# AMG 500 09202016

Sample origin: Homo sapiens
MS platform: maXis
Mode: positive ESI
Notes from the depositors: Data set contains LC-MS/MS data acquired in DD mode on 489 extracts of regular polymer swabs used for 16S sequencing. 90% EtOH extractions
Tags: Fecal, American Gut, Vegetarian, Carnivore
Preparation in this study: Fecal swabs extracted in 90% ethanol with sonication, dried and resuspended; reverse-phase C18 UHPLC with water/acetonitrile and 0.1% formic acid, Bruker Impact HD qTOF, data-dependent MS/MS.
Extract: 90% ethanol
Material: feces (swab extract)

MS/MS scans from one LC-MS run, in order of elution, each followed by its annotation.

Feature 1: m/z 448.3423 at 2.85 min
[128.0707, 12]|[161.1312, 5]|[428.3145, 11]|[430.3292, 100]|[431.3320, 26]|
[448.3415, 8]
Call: The ion is C27H46NO4+.
Annotated peaks: 448.3415: C27H46NO4+ precursor; 430.3292: C27H44NO3+; 161.1312: C12H17+; 128.0707: C6H10NO2+

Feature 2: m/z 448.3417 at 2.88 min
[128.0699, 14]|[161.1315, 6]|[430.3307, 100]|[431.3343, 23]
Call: The ion is C27H46NO4+.
Annotated peaks: 430.3307: C27H44NO3+; 161.1315: C12H17+; 128.0699: C6H10NO2+

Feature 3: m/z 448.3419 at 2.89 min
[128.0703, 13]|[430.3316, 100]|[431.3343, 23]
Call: The ion is C27H46NO4+.
Annotated peaks: 430.3316: C27H44NO3+; 128.0703: C6H10NO2+

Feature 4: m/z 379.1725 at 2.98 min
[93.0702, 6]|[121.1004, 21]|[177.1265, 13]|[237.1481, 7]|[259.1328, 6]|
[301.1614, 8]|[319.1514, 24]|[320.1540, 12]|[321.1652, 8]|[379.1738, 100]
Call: The ion is C18H28NaO7+.
Annotated peaks: 379.1738: C18H28NaO7+ precursor; 321.1652: C16H26NaO5+; 319.1514: C16H24NaO5+; 259.1328: C16H19O3+; 237.1481: C14H21O3+; 177.1265: C12H17O+; 121.1004: C9H13+; 93.0702: C7H9+

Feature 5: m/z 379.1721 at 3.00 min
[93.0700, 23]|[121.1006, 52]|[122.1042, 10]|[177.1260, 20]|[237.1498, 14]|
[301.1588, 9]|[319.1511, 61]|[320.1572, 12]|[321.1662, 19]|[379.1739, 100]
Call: Likely formula C18H28O7 ([M+Na]+, ion C18H28NaO7+).
Annotated peaks: 379.1739: C18H28NaO7+ precursor; 321.1662: C16H26NaO5+; 319.1511: C16H24NaO5+; 177.1260: C12H17O+; 121.1006: C9H13+; 93.0700: C7H9+

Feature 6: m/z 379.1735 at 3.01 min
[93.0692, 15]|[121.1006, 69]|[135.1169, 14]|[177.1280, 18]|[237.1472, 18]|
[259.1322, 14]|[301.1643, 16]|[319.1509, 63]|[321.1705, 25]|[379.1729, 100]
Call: Likely formula C18H28O7 ([M+Na]+, ion C18H28NaO7+).
Annotated peaks: 379.1729: C18H28NaO7+ precursor; 319.1509: C16H24NaO5+; 301.1643: C15H25O6+; 259.1322: C16H19O3+; 237.1472: C14H21O3+; 135.1169: C10H15+; 121.1006: C9H13+; 93.0692: C7H9+

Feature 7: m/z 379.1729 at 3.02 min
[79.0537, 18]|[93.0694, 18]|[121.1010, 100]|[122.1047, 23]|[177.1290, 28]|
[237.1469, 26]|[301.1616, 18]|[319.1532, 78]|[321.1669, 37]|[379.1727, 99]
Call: Likely formula C18H28O7 ([M+Na]+, ion C18H28NaO7+). Class: Carboxylic acids and derivatives.
Annotated peaks: 379.1727: C18H28NaO7+ precursor; 321.1669: C16H26NaO5+; 319.1532: C18H23O5+; 237.1469: C14H21O3+; 121.1010: C9H13+; 93.0694: C7H9+; 79.0537: C6H7+

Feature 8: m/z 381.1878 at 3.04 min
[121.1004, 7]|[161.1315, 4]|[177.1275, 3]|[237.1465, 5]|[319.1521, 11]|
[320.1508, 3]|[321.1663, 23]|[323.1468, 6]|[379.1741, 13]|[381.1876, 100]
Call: Likely formula C18H30O7 ([M+Na]+, ion C18H30NaO7+).
Possible structures for C18H30O7 [M+Na]+ (probability): 2-[6-(2,4-diacetyloxybutyl)-3-methyloxan-2-yl]ethyl acetate, CC(=O)OCCC(CC1CCC(C)C(CCOC(C)=O)O1)OC(C)=O (0.16); something else (0.84)
Annotated peaks: 381.1876: C18H30NaO7+ precursor; 321.1663: C16H26NaO5+; 237.1465: C12H22NaO3+; 177.1275: C12H17O+; 161.1315: C12H17+; 121.1004: C9H13+

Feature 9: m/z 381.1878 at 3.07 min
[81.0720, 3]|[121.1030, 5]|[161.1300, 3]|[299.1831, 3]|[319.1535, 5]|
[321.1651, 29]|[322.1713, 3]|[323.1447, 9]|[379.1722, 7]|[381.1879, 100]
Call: Likely formula C18H30O7 ([M+Na]+, ion C18H30NaO7+).
Possible structures for C18H30O7 [M+Na]+ (probability): 2-[6-(2,4-diacetyloxybutyl)-3-methyloxan-2-yl]ethyl acetate, CC(=O)OCCC(CC1CCC(C)C(CCOC(C)=O)O1)OC(C)=O (0.18); something else (0.82)
Annotated peaks: 381.1879: C18H30NaO7+ precursor; 323.1447: C15H24NaO6+; 321.1651: C16H26NaO5+

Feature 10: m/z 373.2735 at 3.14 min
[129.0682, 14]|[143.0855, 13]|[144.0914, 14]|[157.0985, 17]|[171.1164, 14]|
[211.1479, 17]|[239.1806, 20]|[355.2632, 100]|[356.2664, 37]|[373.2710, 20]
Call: The ion is C24H37O3+.
Annotated peaks: 373.2710: C24H37O3+ precursor; 355.2632: C24H35O2+; 211.1479: C16H19+; 171.1164: C13H15+; 143.0855: C11H11+

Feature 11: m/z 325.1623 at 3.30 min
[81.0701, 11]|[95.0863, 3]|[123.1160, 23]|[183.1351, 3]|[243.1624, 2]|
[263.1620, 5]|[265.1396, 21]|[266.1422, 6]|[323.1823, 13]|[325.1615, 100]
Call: Likely formula C15H26O6 ([M+Na]+, ion C15H26NaO6+).
Possible structures for C15H26O6 [M+Na]+ (probability): 2,2-bis(acetyloxymethyl)heptyl acetate, CCCCCC(COC(C)=O)(COC(C)=O)COC(C)=O (0.08); (3,6-diacetyloxy-2,4-dimethylheptyl) acetate, CC(=O)OCC(C)C(OC(C)=O)C(C)CC(C)OC(C)=O (0.08); something else (0.84)
Annotated peaks: 325.1615: C15H26NaO6+ precursor; 265.1396: C13H22NaO4+; 263.1620: C14H24NaO3+; 183.1351: C9H20NaO2+; 123.1160: C9H15+; 81.0701: C6H9+

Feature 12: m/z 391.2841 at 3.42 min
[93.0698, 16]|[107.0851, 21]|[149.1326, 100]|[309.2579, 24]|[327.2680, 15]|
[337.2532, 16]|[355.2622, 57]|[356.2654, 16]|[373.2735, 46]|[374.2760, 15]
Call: Likely formula C24H38O4 ([M+H]+, ion C24H39O4+).
Possible structures for C24H38O4 [M+H]+ (probability): 12-Ketolithocholic acid, CC(CCC(=O)O)C1CCC2C3CCC4CC(O)CCC4(C)C3CC(=O)C12C (0.21); 3beta-Hydroxy-11-oxo-5beta-cholan-24-oic Acid, CC(CCC(=O)O)C1CCC2C3CCC4CC(O)CCC4(C)C3C(=O)CC12C (0.06); 3a,7k-chenodeoxy-cholic-acid, CC(CCC(=O)O)C1CCC2C3C(=O)CC4CC(O)CCC4(C)C3CCC12C (0.06); 7beta-Hydroxy-12-oxo-5beta-cholan-24-oic Acid, CC(CCC(=O)O)C1CCC2C3C(O)CC4CCCCC4(C)C3CC(=O)C12C (0.03); something else (0.64)
Annotated peaks: 373.2735: C24H37O3+; 355.2622: C24H35O2+; 337.2532: C24H33O+; 327.2680: C23H35O+; 309.2579: C23H33+; 149.1326: C11H17+; 107.0851: C8H11+; 93.0698: C7H9+

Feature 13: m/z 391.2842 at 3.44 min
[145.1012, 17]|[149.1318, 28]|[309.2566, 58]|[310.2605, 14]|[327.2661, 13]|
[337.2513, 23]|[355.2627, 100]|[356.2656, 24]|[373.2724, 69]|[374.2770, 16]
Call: 12-Ketolithocholic acid, C24H38O4, [M+H]+, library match (level 2). SMILES CC(CCC(=O)O)C1CCC2C3CCC4CC(O)CCC4(C)C3CC(=O)C12C.
Annotated peaks: 373.2724: C24H37O3+; 355.2627: C24H35O2+; 337.2513: C24H33O+; 327.2661: C23H35O+; 309.2566: C23H33+; 149.1318: C11H17+; 145.1012: C11H13+

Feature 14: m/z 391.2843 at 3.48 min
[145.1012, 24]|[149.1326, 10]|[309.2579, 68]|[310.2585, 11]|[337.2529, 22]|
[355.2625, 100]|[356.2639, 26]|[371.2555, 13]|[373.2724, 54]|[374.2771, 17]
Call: Tentative: 12-Ketolithocholic acid (C24H38O4, [M+H]+), CC(CCC(=O)O)C1CCC2C3CCC4CC(O)CCC4(C)C3CC(=O)C12C, or a close isomer.
Annotated peaks: 373.2724: C24H37O3+; 355.2625: C24H35O2+; 337.2529: C24H33O+; 309.2579: C23H33+; 149.1326: C11H17+; 145.1012: C11H13+

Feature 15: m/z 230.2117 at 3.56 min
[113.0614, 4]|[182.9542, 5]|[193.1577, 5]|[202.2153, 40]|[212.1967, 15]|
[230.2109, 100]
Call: The ion is C13H28NO2+.
Possible structures for C13H27NO2 [M+H]+ (probability): 12-(methylamino)dodecanoic acid, CNCCCCCCCCCCCC(=O)O (0.06); 11-(ethylamino)undecanoic acid, CCNCCCCCCCCCCC(=O)O (0.03); something else (0.91)
Annotated peaks: 230.2109: C13H28NO2+ precursor; 202.2153: C12H28NO+

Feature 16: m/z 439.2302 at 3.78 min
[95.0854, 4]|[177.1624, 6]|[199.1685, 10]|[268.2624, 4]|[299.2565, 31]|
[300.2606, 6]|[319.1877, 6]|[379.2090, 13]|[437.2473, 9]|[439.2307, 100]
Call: Likely formula C21H36O8 ([M+Na]+, ion C21H36NaO8+).
Annotated peaks: 439.2307: C21H36NaO8+ precursor; 379.2090: C19H32NaO6+; 319.1877: C17H28NaO4+; 299.2565: C18H35O3+; 199.1685: C12H23O2+; 177.1624: C13H21+; 95.0854: C7H11+

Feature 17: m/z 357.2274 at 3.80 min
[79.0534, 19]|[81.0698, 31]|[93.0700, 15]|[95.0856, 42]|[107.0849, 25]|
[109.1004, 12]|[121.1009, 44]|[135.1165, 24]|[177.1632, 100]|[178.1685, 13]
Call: Likely formula C19H32O6 ([M+H]+, ion C19H33O6+).
Annotated peaks: 177.1632: C13H21+; 135.1165: C10H15+; 121.1009: C9H13+; 109.1004: C8H13+; 107.0849: C8H11+; 95.0856: C7H11+; 93.0700: C7H9+; 81.0698: C6H9+; 79.0534: C6H7+

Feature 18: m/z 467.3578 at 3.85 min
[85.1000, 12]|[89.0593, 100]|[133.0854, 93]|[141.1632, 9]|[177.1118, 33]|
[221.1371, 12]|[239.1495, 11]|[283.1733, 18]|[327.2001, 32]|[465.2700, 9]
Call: Likely formula C24H50O8 ([M+H]+, ion C24H51O8+).
Possible structures for C24H50O8 [M+H]+ (probability): CCCCCCCCCCOCCOCCOCCOCCOCCOCCOCCO (0.47); something else (0.53)
Annotated peaks: 327.2001: C14H31O8+; 283.1733: C12H27O7+; 221.1371: C10H21O5+; 177.1118: C8H17O4+; 141.1632: C10H21+; 133.0854: C6H13O3+; 89.0593: C4H9O2+; 85.1000: C6H13+

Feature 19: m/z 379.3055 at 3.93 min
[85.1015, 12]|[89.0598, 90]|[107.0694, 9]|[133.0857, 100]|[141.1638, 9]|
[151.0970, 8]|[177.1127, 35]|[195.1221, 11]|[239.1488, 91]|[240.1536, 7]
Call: Level 3: related to the [M+H]+ ion of Laureth-5, CCCCCCCCCCCCOCCOCCOCCOCCOCCO, with -C2H4 (-28.0313 Da). That gives C20H42O6 ([M+H]+). Likely change: C2H4 fewer (chain two carbons shorter). The formula is firmer than the structure.
Annotated peaks: 239.1488: C10H23O6+; 195.1221: C8H19O5+; 177.1127: C8H17O4+; 151.0970: C6H15O4+; 141.1638: C10H21+; 133.0857: C6H13O3+; 89.0598: C4H9O2+; 85.1015: C6H13+

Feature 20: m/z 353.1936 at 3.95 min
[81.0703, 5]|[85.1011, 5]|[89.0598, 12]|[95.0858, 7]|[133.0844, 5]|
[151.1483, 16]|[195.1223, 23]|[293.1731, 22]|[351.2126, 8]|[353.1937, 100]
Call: Likely formula C17H30O6 ([M+Na]+, ion C17H30NaO6+).
Possible structures for C17H30O6 [M+Na]+ (probability): CCCCCCCCC(OC(C)=O)C(COC(C)=O)OC(C)=O (in silico) (0.05); 2,2-bis(acetyloxymethyl)nonyl acetate, CCCCCCCC(COC(C)=O)(COC(C)=O)COC(C)=O (0.05); something else (0.90)
Annotated peaks: 353.1937: C17H30NaO6+ precursor; 293.1731: C17H25O4+; 195.1223: C8H19O5+; 151.1483: C11H19+; 95.0858: C7H11+; 89.0598: C4H9O2+; 85.1011: C6H13+; 81.0703: C6H9+

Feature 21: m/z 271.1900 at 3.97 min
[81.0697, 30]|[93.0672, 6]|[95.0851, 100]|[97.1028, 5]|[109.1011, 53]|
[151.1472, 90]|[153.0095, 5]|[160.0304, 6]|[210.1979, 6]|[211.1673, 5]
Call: Likely formula C15H26O4 ([M+H]+, ion C15H27O4+).
Possible structures for C15H26O4 [M+H]+ (probability): [(Z)-2-acetyloxyundec-5-enyl] acetate, CCCCCC=CCCC(COC(C)=O)OC(C)=O (0.08); CC(=O)OCCC1C(C)(C)CCCC1(C)OC(C)=O (0.04); CCCCCC=CCC(CCOC(C)=O)OC(C)=O (in silico) (0.03); something else (0.85)
Annotated peaks: 151.1472: C11H19+; 109.1011: C8H13+; 95.0851: C7H11+; 81.0697: C6H9+

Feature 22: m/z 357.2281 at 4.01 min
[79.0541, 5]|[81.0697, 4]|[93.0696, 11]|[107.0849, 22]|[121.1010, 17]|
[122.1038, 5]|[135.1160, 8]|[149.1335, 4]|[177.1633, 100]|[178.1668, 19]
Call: Likely formula C19H32O6 ([M+H]+, ion C19H33O6+).
Annotated peaks: 177.1633: C13H21+; 135.1160: C10H15+; 121.1010: C9H13+; 107.0849: C8H11+; 93.0696: C7H9+; 81.0697: C6H9+; 79.0541: C6H7+

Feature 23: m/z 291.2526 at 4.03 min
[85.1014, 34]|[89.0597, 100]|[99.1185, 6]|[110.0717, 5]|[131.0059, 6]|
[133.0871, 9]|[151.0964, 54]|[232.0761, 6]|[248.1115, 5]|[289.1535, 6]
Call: Likely formula C16H34O4 ([M+H]+, ion C16H35O4+).
Possible structures for C16H34O4 [M+H]+ (probability): 2-[2-(2-decoxyethoxy)ethoxy]ethanol, CCCCCCCCCCOCCOCCOCCO (0.30); 2-[2-[2-(8-methylnonoxy)ethoxy]ethoxy]ethanol, CC(C)CCCCCCCOCCOCCOCCO (0.16); 2-[2-[2-(7-methylnonoxy)ethoxy]ethoxy]ethanol, CCC(C)CCCCCCOCCOCCOCCO (0.06); 2-[2-[2-(3-methylnonoxy)ethoxy]ethoxy]ethanol, CCCCCCC(C)CCOCCOCCOCCO (0.06); something else (0.42)
Annotated peaks: 151.0964: C6H15O4+; 85.1014: C6H13+

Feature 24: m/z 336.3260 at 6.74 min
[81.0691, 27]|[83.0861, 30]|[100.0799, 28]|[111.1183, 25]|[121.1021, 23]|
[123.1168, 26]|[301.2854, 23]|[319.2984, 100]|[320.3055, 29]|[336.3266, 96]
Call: The ion is C22H42NO+.
Annotated peaks: 336.3266: C22H42NO+ precursor; 319.2984: C22H39O+; 123.1168: C9H15+; 83.0861: C6H11+; 81.0691: C6H9+

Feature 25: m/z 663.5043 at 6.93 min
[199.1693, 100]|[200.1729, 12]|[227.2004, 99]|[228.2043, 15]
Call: The ion is C36H71O10+. Another ion of the same compound would help confirm this.
Annotated peaks: 227.2004: C14H27O2+; 199.1693: C12H23O2+

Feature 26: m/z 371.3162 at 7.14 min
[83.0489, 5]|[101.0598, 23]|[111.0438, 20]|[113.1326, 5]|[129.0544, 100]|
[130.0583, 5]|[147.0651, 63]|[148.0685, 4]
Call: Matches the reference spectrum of Di(2-ethylhexyl) adipate. Formula C22H42O4, ion [M+H]+, structure CCCCC(CC)COC(=O)CCCCC(=O)OCC(CC)CCCC.
Annotated peaks: 147.0651: C6H11O4+; 129.0544: C6H9O3+; 111.0438: C6H7O2+; 101.0598: C5H9O2+

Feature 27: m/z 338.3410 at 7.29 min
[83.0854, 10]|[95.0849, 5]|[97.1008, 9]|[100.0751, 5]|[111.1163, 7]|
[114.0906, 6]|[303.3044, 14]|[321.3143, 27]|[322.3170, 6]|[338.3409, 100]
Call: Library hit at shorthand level: FA 22:1 amide | C22H43NO | [M+H]+.
Annotated peaks: 338.3409: C22H44NO+ precursor; 321.3143: C22H41O+; 303.3044: C22H39+; 114.0906: C6H12NO+; 111.1163: C8H15+; 100.0751: C5H10NO+; 97.1008: C7H13+; 95.0849: C7H11+; 83.0854: C6H11+

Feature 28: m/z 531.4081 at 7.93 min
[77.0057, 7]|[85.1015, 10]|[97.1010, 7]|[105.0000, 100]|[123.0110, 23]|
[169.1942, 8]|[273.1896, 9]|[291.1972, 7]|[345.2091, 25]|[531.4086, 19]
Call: Level 2: C30H58O5S | [M+H]+ | CCCCCCCCCCCCOC(=O)CCSCCC(=O)OCCCCCCC(O)CCCCC Chain isomers are possible.
Annotated peaks: 531.4086: C30H59O5S+ precursor; 345.2091: C18H33O4S+; 291.1972: C15H31O3S+; 169.1942: C12H25+; 123.0110: C3H7O3S+; 105.0000: C3H5O2S+; 97.1010: C7H13+; 85.1015: C6H13+; 77.0057: C2H5OS+

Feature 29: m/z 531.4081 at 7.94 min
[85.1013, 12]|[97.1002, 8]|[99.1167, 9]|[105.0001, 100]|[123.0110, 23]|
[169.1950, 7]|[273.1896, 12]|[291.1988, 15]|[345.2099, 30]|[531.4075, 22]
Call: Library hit: CCCCCCCCCCCCOC(=O)CCSCCC(=O)OCCCCCCC(O)CCCCC; C30H58O5S; [M+H]+. Chain, branch and double-bond positions are not determined.
Annotated peaks: 531.4075: C30H59O5S+ precursor; 345.2099: C18H33O4S+; 291.1988: C15H31O3S+; 169.1950: C12H25+; 123.0110: C3H7O3S+; 105.0001: C3H5O2S+; 99.1167: C7H15+; 97.1002: C7H13+; 85.1013: C6H13+

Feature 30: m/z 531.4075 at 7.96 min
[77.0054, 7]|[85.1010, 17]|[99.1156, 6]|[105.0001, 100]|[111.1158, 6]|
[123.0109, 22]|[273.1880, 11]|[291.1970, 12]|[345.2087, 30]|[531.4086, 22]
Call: C30H58O5S, [M+H]+, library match (level 2). SMILES CCCCCCCCCCCCOC(=O)CCSCCC(=O)OCCCCCCC(O)CCCCC Chain isomers are possible.
Annotated peaks: 531.4086: C30H59O5S+ precursor; 345.2087: C18H33O4S+; 291.1970: C15H31O3S+; 273.1880: C15H29O2S+; 123.0109: C3H7O3S+; 111.1158: C8H15+; 105.0001: C3H5O2S+; 99.1156: C7H15+; 85.1010: C6H13+; 77.0054: C2H5OS+
